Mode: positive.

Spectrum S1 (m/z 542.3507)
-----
moz = 81.0701, intensity = 11.03, ann = C6H9+
moz = 93.0697, intensity = 10.95, ann = C7H9+
moz = 95.0854, intensity = 11.48, ann = C7H11+
moz = 109.1012, intensity = 11.93, ann = C8H13+
moz = 123.1167, intensity = 9.62, ann = C9H15+
moz = 126.0223, intensity = 22.09, ann = C2H8NO3S+
moz = 135.1172, intensity = 9.44, ann = C10H15+
moz = 145.1011, intensity = 11.90, ann = C11H13+
moz = 147.1164, intensity = 13.96, ann = C11H15+
moz = 149.1328, intensity = 10.02, ann = C11H17+
moz = 159.1166, intensity = 9.64, ann = C12H15+
moz = 161.1327, intensity = 11.54, ann = C12H17+
moz = 173.1324, intensity = 11.14, ann = C13H17+
moz = 175.1483, intensity = 9.81, ann = C13H19+
moz = 201.1643, intensity = 15.71, ann = C15H21+
moz = 215.1797, intensity = 12.35, ann = C16H23+
moz = 381.3156, intensity = 28.59, ann = C27H41O+ (loss of C2H11NO5S)
moz = 506.3298, intensity = 100.00, ann = C29H48NO4S+ (loss of 2 H2O)
-----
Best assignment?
Composition C29H52NO6S+; not identified further. Confidence 1.00. Eluted at 9.3 min.
Ranked candidates for C29H51NO6S [M+H]+: 3alpha,7alpha-dihydroxy-5beta-cholestan-26-oyl taurine, CC(CCCC(C)C1CCC2C3C(O)CC4CC(O)CCC4(C)C3CCC12C)C(=O)NCCS(=O)(=O)O: 0.19; CC(CCCCCC(=O)NCCS(=O)(=O)O)C1CCC2C3CCC4CC(O)CCC4(C)C3CC(O)C12C (in silico): 0.04; not listed: 0.77

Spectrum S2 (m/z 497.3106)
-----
moz = 81.0700, intensity = 26.37, ann = C6H9+
moz = 83.0494, intensity = 18.20, ann = C5H7O+
moz = 93.0700, intensity = 23.75, ann = C7H9+
moz = 95.0491, intensity = 28.66, ann = C6H7O+
moz = 95.0856, intensity = 19.70, ann = C7H11+
moz = 107.0856, intensity = 26.51, ann = C8H11+
moz = 109.0649, intensity = 15.32, ann = C7H9O+
moz = 109.1012, intensity = 100.00, ann = C8H13+
moz = 119.0857, intensity = 22.81, ann = C9H11+
moz = 121.1013, intensity = 20.57, ann = C9H13+
moz = 123.0804, intensity = 14.43, ann = C8H11O+
moz = 123.1165, intensity = 17.61, ann = C9H15+
moz = 133.1007, intensity = 14.28, ann = C10H13+
moz = 135.0807, intensity = 14.61, ann = C9H11O+
moz = 145.1013, intensity = 22.60, ann = C11H13+
moz = 155.0708, intensity = 18.24, ann = C8H11O3+
moz = 159.1170, intensity = 17.32, ann = C12H15+
moz = 193.1594, intensity = 17.26, ann = C13H21O+
-----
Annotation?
Composition C27H45O8+; not identified further. Confidence 0.98. Eluted at 9.7 min.

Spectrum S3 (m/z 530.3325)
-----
moz = 91.0542, intensity = 38.33, ann = C7H7+
moz = 93.0698, intensity = 50.63, ann = C7H9+
moz = 95.0857, intensity = 52.73, ann = C7H11+
moz = 105.0699, intensity = 57.62, ann = C8H9+
moz = 107.0855, intensity = 47.07, ann = C8H11+
moz = 109.1013, intensity = 35.25, ann = C8H13+
moz = 119.0856, intensity = 70.21, ann = C9H11+
moz = 121.1011, intensity = 62.01, ann = C9H13+
moz = 133.1012, intensity = 47.95, ann = C10H13+
moz = 135.1169, intensity = 39.82, ann = C10H15+
moz = 147.1169, intensity = 48.88, ann = C11H15+
moz = 159.1171, intensity = 42.19, ann = C12H15+
moz = 161.1325, intensity = 100.00, ann = C12H17+
moz = 173.1323, intensity = 37.74, ann = C13H17+
moz = 175.1480, intensity = 60.01, ann = C13H19+
moz = 241.1951, intensity = 80.13, ann = C18H25+
moz = 259.2052, intensity = 59.08
moz = 432.3479, intensity = 79.79
-----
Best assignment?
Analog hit: a known compound | C=C1C(OC2OC(CO)C(O)C(O)C2O)CC2C(C)(C)C(O)CCC2(C)C1CCC(C)=CCO | [M+NH4]+ | delta +27.9949 | +CO. Formula C27H44O9, [M+NH4]+. The formula is firmer than the structure. Eluted at 9.8 min.

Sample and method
Source given for the study: environmental samples
Mass spectrometer: Q Exactive
Method: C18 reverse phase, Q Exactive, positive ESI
Extract: solid phase extraction (PPL), methanol
Material: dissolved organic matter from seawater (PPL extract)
Project: Lab ETNP 2017 and 2018
Keywords: DOM, marine metabolomes
